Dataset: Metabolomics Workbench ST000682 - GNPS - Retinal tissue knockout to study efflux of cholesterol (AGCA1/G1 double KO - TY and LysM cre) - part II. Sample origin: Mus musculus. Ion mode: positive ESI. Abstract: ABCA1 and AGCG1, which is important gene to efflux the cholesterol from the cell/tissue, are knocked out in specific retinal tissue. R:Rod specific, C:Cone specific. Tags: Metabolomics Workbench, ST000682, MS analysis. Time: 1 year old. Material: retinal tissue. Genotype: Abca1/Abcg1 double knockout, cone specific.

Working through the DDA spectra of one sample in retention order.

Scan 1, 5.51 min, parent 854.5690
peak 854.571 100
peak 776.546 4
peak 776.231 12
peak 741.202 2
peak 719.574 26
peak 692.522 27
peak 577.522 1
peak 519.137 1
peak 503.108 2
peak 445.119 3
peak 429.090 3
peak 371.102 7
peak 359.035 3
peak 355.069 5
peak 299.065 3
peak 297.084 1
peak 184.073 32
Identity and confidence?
[M+H]+ of PC 42:10, C50H80NO8P (rule-based lipid annotation). Only the total of carbons and double bonds is known.
Annotated peaks: 184.073 = C5H15NO4P+; 371.102 = C20H20O5P+; 445.119 = C26H22O5P+; 854.571 = C50H81NO8P+ precursor

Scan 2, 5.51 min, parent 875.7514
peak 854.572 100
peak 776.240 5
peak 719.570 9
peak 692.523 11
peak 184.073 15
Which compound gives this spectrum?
Unknown.

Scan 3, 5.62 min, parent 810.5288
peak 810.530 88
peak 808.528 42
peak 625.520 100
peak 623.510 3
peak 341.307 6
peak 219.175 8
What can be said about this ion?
[M+H]+ of PS 38:5, C44H76NO10P (rule-based lipid annotation). Only the total of carbons and double bonds is known.
Annotated peaks: 219.175 = C15H23O+; 341.307 = C21H41O3+

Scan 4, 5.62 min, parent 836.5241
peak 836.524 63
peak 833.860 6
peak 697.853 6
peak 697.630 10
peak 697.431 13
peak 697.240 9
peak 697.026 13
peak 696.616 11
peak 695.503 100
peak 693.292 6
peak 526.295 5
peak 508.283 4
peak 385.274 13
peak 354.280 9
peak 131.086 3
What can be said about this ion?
Fragments are those of a phosphatidylethanolamine. Mass fits PE 44:12, C49H74NO8P, as [M+H]+.
Annotated peaks: 354.280 = C24H36NO+; 385.274 = C25H37O3+; 508.283 = C27H43NO6P+; 695.503 = C47H67O4+ loss of C2H8NO4P; 836.524 = C49H75NO8P+ precursor

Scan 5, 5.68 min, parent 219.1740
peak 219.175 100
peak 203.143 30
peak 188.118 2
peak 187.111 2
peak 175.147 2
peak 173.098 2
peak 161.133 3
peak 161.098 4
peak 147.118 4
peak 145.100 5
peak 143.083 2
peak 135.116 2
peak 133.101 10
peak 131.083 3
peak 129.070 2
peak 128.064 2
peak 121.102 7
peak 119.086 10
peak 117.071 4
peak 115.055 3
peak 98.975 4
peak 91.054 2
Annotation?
The ion is C15H23O+. (p = 1.00).
Annotated peaks: 91.054 = C7H7+ loss of C8H16O; 115.055 = C9H7+ loss of C6H16O; 119.086 = C9H11+ loss of C6H12O; 133.101 = C10H13+ loss of C5H10O; 135.116 = C10H15+ loss of C5H8O; 145.100 = C11H13+ loss of C4H10O; 161.133 = C12H17+ loss of C3H6O; 175.147 = C13H19+ loss of C2H4O; 203.143 = C14H19O+ loss of CH4; 219.175 = C15H23O+ precursor
Candidates for C15H24O2 [M+H-H2O]+, with the chance of each: 3,5-Di-tert-butyl-4-hydroxybenzyl alcohol, CC(C)(C)c1cc(CO)cc(C(C)(C)C)c1O, p=0.30; none of these, p=0.70

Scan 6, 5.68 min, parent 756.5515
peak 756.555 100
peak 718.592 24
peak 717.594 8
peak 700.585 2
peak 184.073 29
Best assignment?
Fragments are those of a phosphatidylcholine. Mass fits PC 34:3, C42H78NO8P, as [M+H]+.
Annotated peaks: 184.073 = C5H15NO4P+; 756.555 = C42H79NO8P+ precursor

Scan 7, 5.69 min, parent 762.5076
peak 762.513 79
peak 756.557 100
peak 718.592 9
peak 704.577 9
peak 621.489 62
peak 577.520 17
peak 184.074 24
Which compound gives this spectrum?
Level 4: C43H73NO8P+.
Annotated peaks: 184.074 = C5H15NO4P+; 577.520 = C37H69O4+ loss of C6H4NO4P; 621.489 = C41H65O4+ loss of C2H8NO4P; 762.513 = C43H73NO8P+ precursor

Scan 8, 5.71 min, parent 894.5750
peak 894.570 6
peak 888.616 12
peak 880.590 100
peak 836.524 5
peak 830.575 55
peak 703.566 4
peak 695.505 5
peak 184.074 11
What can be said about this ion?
No confident match or formula.
